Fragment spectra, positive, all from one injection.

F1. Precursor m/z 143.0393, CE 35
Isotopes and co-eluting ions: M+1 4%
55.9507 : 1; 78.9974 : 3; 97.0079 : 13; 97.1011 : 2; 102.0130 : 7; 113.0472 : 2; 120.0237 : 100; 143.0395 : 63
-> Unknown. Retention time: 16.5 min.

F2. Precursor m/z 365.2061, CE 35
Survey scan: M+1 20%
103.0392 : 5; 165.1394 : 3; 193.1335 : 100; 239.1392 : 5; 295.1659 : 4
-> C19H29N2O5+ fits the precursor and fragments; [M+H]+ of C19H28N2O5. Structure not assigned. Retention time: 22.9 min.
Peak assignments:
m/z 103.0392 C4H7O3+
m/z 193.1335 C11H17N2O+
m/z 239.1392 C12H19N2O3+

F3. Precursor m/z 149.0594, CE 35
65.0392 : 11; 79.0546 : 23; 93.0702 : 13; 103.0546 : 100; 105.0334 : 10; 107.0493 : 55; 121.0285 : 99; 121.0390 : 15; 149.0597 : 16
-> The ion is C9H9O2+. Confidence 1.00. Retention time: 3.9 min.
Peak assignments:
m/z 65.0392 C5H5+ (loss of C4H4O2)
m/z 79.0546 C6H7+ (loss of C3H2O2)
m/z 93.0702 C7H9+ (loss of C2O2)
m/z 103.0546 C8H7+ (loss of CH2O2)
m/z 105.0334 C7H5O+ (loss of C2H4O)
m/z 107.0493 C7H7O+ (loss of C2H2O)
m/z 121.0285 C7H5O2+ (loss of C2H4)
m/z 149.0597 C9H9O2+ (precursor)

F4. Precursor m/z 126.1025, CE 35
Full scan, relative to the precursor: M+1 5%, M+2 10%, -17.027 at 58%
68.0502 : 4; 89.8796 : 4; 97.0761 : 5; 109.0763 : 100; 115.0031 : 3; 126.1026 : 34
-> C6H12N3+; most likely C6H11N3 as [M+H]+. No structure assigned. Class: Organonitrogen compounds. Confidence 1.00. Retention time: 10.9 min.
Peak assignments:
m/z 68.0502 C4H6N+ (loss of C2H6N2)
m/z 97.0761 C5H9N2+ (loss of CH3N)
m/z 109.0763 C6H9N2+ (loss of NH3)
m/z 126.1026 C6H12N3+ (precursor)

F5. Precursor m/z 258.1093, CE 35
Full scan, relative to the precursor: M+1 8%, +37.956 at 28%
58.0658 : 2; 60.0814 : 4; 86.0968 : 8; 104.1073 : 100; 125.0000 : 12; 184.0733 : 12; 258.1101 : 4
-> Putatively Glycero-3-phosphocholine (C8H20NO6P, [M+H]+): C[N+](C)(C)CCOP(=O)([O-])OCC(O)CO. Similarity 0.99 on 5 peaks. Retention time: 7.5 min.
Peak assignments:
m/z 60.0814 C3H10N+
m/z 86.0968 C5H12N+
m/z 104.1073 C5H14NO+
m/z 125.0000 C2H6O4P+
m/z 184.0733 C5H15NO4P+ (loss of C3H6O2)
m/z 258.1101 C8H21NO6P+ (precursor)

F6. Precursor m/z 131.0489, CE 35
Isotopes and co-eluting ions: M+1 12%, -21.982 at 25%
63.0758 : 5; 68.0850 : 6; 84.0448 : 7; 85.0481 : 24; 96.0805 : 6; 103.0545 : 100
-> The ion is C9H7O+. Another ion of the same compound would help confirm this. Confidence 0.98. Retention time: 3.9 min.
Peak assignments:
m/z 103.0545 C8H7+ (loss of CO)

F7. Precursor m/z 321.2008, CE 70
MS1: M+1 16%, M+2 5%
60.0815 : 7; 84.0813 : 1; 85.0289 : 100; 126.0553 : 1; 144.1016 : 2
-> Level 4: C14H28N2O6 | [M+H]+. Retention time: 4.6 min.
Peak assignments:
m/z 60.0815 C3H10N+
m/z 85.0289 C4H5O2+

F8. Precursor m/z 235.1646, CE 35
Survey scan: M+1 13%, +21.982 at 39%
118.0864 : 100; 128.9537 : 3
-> The ion is C10H23N2O4+. Confidence 0.95. Retention time: 5.0 min.
Peak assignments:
m/z 118.0864 C5H12NO2+

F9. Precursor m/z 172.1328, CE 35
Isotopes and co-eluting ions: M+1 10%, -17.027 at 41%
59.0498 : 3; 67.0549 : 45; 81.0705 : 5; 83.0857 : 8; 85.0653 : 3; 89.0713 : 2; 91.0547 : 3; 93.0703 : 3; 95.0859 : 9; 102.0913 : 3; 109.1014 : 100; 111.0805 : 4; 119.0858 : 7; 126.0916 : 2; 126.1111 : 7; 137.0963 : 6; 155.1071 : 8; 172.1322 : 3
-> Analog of FA 9:2; mass difference +17.0265, +H3N. That gives C9H18NO2+. Probably ammonia added, most simply the ammonium adduct of the same compound; the site is not known. The link is tentative. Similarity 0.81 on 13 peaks. Retention time: 23.1 min.
Peak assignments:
m/z 59.0498 C3H7O+
m/z 67.0549 C5H7+
m/z 81.0705 C6H9+ (loss of C3H9NO2)
m/z 83.0857 C6H11+ (loss of C3H7NO2)
m/z 85.0653 C5H9O+ (loss of C4H9NO)
m/z 91.0547 C7H7+ (loss of C2H11NO2)
m/z 93.0703 C7H9+ (loss of C2H9NO2)
m/z 95.0859 C7H11+ (loss of C2H7NO2)
m/z 102.0913 C5H12NO+ (loss of C4H6O)
m/z 109.1014 C8H13+ (loss of CH5NO2)
m/z 111.0805 C7H11O+ (loss of C2H7NO)
m/z 119.0858 C9H11+ (loss of 2 H2O + NH3)
m/z 126.0916 C7H12NO+ (loss of C2H6O)
m/z 137.0963 C9H13O+ (loss of H2O + NH3)
m/z 155.1071 C9H15O2+ (loss of NH3)
m/z 172.1322 C9H18NO2+ (precursor)

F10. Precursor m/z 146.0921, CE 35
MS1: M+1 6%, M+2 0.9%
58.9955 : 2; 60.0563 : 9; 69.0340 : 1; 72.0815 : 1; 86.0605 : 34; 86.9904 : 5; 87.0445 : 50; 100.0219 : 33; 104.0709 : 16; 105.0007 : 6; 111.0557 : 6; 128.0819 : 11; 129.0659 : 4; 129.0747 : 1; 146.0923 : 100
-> C5H12N3O2+; most likely C5H11N3O2 as [M+H]+. No structure assigned. Class: Carboxylic acids and derivatives. Confidence 1.00. Retention time: 7.6 min.
Ranked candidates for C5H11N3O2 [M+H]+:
4-guanidinobutanoic acid, NC(N)=NCCCC(=O)O, p=0.30
4-(hydrazinylmethylideneamino)butanoic acid, NN=CNCCCC(=O)O, p=0.30
none of these, p=0.40
Peak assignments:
m/z 86.0605 C4H8NO+ (loss of CH4N2O)
m/z 87.0445 C4H7O2+ (loss of CH5N3)
m/z 104.0709 C4H10NO2+ (loss of CH2N2)
m/z 111.0557 C5H7N2O+ (loss of H2O + NH3)
m/z 128.0819 C5H10N3O+ (loss of H2O)
m/z 129.0659 C5H9N2O2+ (loss of NH3)
m/z 146.0923 C5H12N3O2+ (precursor)

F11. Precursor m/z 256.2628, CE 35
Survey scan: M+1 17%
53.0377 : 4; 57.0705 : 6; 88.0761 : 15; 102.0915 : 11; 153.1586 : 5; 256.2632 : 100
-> The ion is C16H34NO+. Confidence 1.00. Retention time: 23.2 min.
Ranked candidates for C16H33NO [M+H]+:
4-Dodecylmorpholine, CCCCCCCCCCCCN1CCOCC1, p=0.30
Palmitamide, CCCCCCCCCCCCCCCC(N)=O, p=0.12
4-(9,9-dimethyldecyl)morpholine, CC(C)(C)CCCCCCCCN1CCOCC1, p=0.04
none of these, p=0.54
Peak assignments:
m/z 53.0377 C4H5+
m/z 57.0705 C4H9+
m/z 88.0761 C4H10NO+
m/z 102.0915 C5H12NO+
m/z 256.2632 C16H34NO+ (precursor)

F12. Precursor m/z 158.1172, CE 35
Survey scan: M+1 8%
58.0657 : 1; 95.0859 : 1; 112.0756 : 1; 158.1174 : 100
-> The ion is C8H16NO2+. Confidence 1.00. Retention time: 3.6 min.
Peak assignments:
m/z 58.0657 C3H8N+
m/z 95.0859 C7H11+ (loss of CH5NO2)
m/z 112.0756 C6H10NO+ (loss of C2H6O)
m/z 158.1174 C8H16NO2+ (precursor)

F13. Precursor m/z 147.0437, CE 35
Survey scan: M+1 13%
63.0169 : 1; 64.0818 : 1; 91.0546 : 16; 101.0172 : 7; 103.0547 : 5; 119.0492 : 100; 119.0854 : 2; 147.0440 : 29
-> The ion is C9H7O2+. Confidence 1.00. Retention time: 5.7 min.
Peak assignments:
m/z 91.0546 C7H7+ (loss of C2O2)
m/z 103.0547 C8H7+ (loss of CO2)
m/z 119.0492 C8H7O+ (loss of CO)
m/z 147.0440 C9H7O2+ (precursor)

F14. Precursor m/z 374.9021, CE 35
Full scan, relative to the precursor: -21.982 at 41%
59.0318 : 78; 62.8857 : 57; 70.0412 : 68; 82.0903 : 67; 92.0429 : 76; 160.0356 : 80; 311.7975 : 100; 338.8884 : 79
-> Not annotated. Retention time: 14.5 min.

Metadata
Organism: Mus musculus
MS platform: Thermo Q Exactive Orbitrap
Method: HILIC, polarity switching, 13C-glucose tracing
Material: placenta
Genotype: wild type
Sample: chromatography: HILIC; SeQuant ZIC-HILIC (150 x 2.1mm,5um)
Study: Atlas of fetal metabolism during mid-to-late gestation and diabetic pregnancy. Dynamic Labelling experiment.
